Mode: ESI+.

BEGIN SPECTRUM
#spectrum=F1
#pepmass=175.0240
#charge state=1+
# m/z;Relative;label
56.965;38;
60.056;97;
68.998;334;C3HO2+ loss of C3H6O4
70.066;116;
72.081;38;
84.960;99;
87.008;86;C3H3O3+ loss of C3H4O3
101.023;36;
110.049;35;
111.008;379;C5H3O3+ loss of CH2O2 + H2O
115.003;85;C4H3O4+ loss of C2H4O2
116.071;106;
129.018;999;C5H5O4+ loss of CH2O2
130.097;40;
139.003;844;
157.013;222;C6H5O5+ loss of H2O
158.093;21;
165.044;26;
END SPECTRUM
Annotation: Formula only (level 4): ion C6H7O6+; adduct uncertain. RT 0.9 min.

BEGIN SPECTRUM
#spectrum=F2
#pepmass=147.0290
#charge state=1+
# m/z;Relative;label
61.029;65;C2H5O2+ loss of C3H2O3
68.998;345;C3HO2+ loss of C2H6O3
69.034;83;C4H5O+ loss of CH2O4
83.026;38;
83.049;41;
84.045;221;
84.081;44;
85.029;42;C4H5O2+ loss of CH2O3
87.008;197;C3H3O3+ loss of C2H4O2
87.044;20;
92.031;32;
111.008;55;C5H3O3+ loss of 2 H2O
111.044;25;
119.049;56;
124.015;39;
128.951;72;
129.018;999;C5H5O4+ loss of H2O
130.050;235;
END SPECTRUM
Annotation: Composition C5H7O5+; not identified further. May be an in-source fragment. RT 0.9 min.

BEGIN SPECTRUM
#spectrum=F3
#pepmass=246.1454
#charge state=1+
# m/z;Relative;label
69.070;177;C5H9+ loss of C5H11N3O4
86.097;374;C5H12N+ loss of C5H8N2O4
87.056;654;C3H7N2O+ loss of C7H13NO3
110.024;189;C5H4NO2+ loss of C5H16N2O2
132.102;259;C6H14NO2+ loss of C4H6N2O2
141.102;676;C7H13N2O+ loss of C3H7NO3
155.118;114;C8H15N2O+ loss of C2H5NO3
166.087;999;C9H12NO2+ loss of CH8N2O2
169.097;97;C8H13N2O2+ loss of C2H7NO2
183.113;168;C9H15N2O2+ loss of CH5NO2
187.108;647;C8H15N2O3+ loss of C2H5NO
200.139;287;C9H18N3O2+ loss of CH2O2
205.069;127;
211.108;129;C10H15N2O3+ loss of H2O + NH3
212.092;942;
228.135;90;C10H18N3O3+ loss of H2O
229.119;450;C10H17N2O4+ loss of NH3
246.147;144;C10H20N3O4+ precursor
END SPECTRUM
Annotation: Ion C10H20N3O4+, likely [M+H]+ of C10H19N3O4; structure open. Likely class: Carboxylic acids and derivatives. RT 1.0 min.
Structure candidates for C10H19N3O4 [M+H]+, most likely first: Asparaginyl-Isoleucine, CCC(C)C(NC(=O)C(N)CC(N)=O)C(=O)O 18%; Asn-Leu, CC(C)CC(NC(=O)C(N)CC(N)=O)C(=O)O 4%; something else 78%

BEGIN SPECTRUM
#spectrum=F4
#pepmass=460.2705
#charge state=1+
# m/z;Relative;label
69.034;22;
85.065;21;
95.049;31;
107.086;22;
113.060;191;C6H9O2+
119.086;125;C9H11+
131.071;54;C6H11O3+
133.065;999;C9H9O+
135.081;28;
151.076;45;C9H11O2+
263.128;93;C15H19O4+ loss of C11H19NO2
281.139;210;C15H21O5+ loss of C11H17NO
END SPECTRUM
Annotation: Tentative composition C26H38NO6+. RT 10.7 min.

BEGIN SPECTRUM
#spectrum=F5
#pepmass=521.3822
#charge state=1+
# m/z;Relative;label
54.009;36;
57.070;81;C4H9+
57.931;55;
71.050;116;C4H7O+
71.086;190;C5H11+
81.102;44;
83.086;57;C6H11+
85.102;49;C6H13+
91.887;67;
99.081;135;C6H11O+
181.828;50;
243.158;212;C11H24NaO4+
265.142;166;C13H22NaO4+
383.317;90;C23H43O4+ loss of C6H11NaO2
405.297;58;C23H42NaO4+ loss of C6H12O2
411.347;185;C25H47O4+ loss of C4H7NaO2
433.330;134;C25H46NaO4+ loss of C4H8O2
521.382;999;C29H54NaO6+ precursor
END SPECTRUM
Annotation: Tentative composition C29H54NaO6+. RT 11.8 min.

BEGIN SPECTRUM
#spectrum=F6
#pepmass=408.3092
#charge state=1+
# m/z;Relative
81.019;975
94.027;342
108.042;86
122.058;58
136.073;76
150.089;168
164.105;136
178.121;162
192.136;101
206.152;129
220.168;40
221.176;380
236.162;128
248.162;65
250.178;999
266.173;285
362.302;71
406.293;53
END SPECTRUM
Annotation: Unassigned. RT 12.1 min.

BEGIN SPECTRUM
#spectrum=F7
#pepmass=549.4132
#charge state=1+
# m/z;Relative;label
57.071;227;C4H9+
61.046;48;
67.055;33;C5H7+
71.050;134;C4H7O+
71.086;80;C5H11+
81.070;47;C6H9+
85.102;35;C6H13+
95.086;49;C7H11+
109.102;99;C8H13+
123.117;40;C9H15+
127.112;153;C8H15O+
271.190;190;C15H27O4+
293.172;186;C15H26NaO4+
383.316;72;C23H43O4+ loss of C8H15NaO2
405.298;80;C23H42NaO4+ loss of C8H16O2
439.379;109;C27H51O4+ loss of C4H7NaO2
461.362;147;
549.414;999;C31H58NaO6+ precursor
END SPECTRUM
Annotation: Tentative composition C31H58NaO6+. RT 13.1 min.

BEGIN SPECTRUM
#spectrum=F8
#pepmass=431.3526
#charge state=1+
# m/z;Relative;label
57.071;180;C4H9+
71.086;173;C5H11+
81.070;70;C6H9+
83.086;67;C6H11+
85.101;120;C6H13+
90.977;92;
95.085;77;C7H11+
137.060;81;C8H9O2+
151.076;251;C9H11O2+
165.055;86;C9H9O3+
165.091;109;C10H13O2+
167.071;999;C9H11O3+
177.091;76;C11H13O2+
193.087;121;C11H13O3+
203.106;75;C13H15O2+
207.103;175;C12H15O3+
221.117;84;C13H17O3+
431.352;410;C28H47O3+ precursor
END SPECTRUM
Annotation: Composition C28H47O3+; not identified further. Likely class: Prenol lipids. RT 14.0 min.

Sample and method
Acquired on: Q Exactive
Study design: Common burger ingredients and whole burgers were extracted and profiled by untargeted LC-MS/MS to characterize the food metabolome of a typical human diet. Food types are compared, and two methanol-water ratios were used for some ingredients.
Sample metadata: material: Burger; extract: methanol-water 1:1; method: reverse phase C18, positive ESI, Q Exactive
Data set: Burger ingredients common human diet
Repository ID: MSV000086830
